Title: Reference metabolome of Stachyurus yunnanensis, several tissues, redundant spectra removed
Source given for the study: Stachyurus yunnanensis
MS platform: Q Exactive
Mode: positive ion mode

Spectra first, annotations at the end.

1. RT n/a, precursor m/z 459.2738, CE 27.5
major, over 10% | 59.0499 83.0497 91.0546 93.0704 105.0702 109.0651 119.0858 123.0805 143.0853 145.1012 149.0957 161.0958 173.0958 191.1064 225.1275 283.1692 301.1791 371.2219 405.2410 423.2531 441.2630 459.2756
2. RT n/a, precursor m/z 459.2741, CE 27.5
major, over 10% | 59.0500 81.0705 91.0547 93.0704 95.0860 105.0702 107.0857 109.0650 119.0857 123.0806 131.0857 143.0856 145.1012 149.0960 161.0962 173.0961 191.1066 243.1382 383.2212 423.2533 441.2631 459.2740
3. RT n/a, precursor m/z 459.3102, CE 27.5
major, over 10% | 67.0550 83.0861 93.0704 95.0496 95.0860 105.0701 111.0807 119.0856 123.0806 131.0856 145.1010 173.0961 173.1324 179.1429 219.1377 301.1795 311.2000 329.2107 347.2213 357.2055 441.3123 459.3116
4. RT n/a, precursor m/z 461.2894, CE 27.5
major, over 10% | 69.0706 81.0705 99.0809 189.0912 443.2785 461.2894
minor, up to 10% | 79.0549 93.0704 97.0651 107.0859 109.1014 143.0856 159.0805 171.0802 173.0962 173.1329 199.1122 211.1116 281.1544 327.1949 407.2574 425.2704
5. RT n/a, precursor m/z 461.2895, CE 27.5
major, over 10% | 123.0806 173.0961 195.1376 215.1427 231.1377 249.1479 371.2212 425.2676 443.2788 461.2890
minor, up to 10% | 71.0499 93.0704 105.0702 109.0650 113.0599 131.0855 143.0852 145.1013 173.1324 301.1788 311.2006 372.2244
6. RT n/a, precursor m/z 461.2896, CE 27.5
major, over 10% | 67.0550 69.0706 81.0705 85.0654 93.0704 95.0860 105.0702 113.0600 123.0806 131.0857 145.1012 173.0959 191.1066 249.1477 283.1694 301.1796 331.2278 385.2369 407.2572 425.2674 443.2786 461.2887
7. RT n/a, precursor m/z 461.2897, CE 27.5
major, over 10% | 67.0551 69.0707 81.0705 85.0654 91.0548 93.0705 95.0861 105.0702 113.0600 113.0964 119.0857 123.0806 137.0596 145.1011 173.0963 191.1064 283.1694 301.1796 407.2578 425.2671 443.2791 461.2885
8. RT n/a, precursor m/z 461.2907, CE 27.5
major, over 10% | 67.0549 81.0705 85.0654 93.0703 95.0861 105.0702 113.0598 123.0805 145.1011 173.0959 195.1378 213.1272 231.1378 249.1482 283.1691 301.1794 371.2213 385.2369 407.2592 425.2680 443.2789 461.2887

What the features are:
1 (459.2738): Composition C27H39O6+; not identified further.
2 (459.2741): Composition C27H39O6+; not identified further.
3 (459.3102): Composition C28H43O5+; not identified further.
4 (461.2894): Composition C27H41O6+; not identified further.
5 (461.2895): Composition C27H41O6+; not identified further. Likely class: Steroids and steroid derivatives. Confidence 0.97.
6 (461.2896): Composition C27H41O6+; not identified further.
7 (461.2897): Composition C27H41O6+; not identified further.
Chance of each structure: CC1COC2(OC3CC4C5CC(=O)C6CC(O)C(O)CC6(C)C5CCC4(C)C3C2C)C(=O)C1 as [M+H]+ 0.19; CC(C)(O)CCC(=O)C(C)(O)C1CCC2(O)C3=CC(=O)C4CC(O)C(O)CC4(C)C3CCC12C as [M+H-H2O]+ 0.03; something else 0.78
8 (461.2907): Composition C27H41O6+; not identified further.
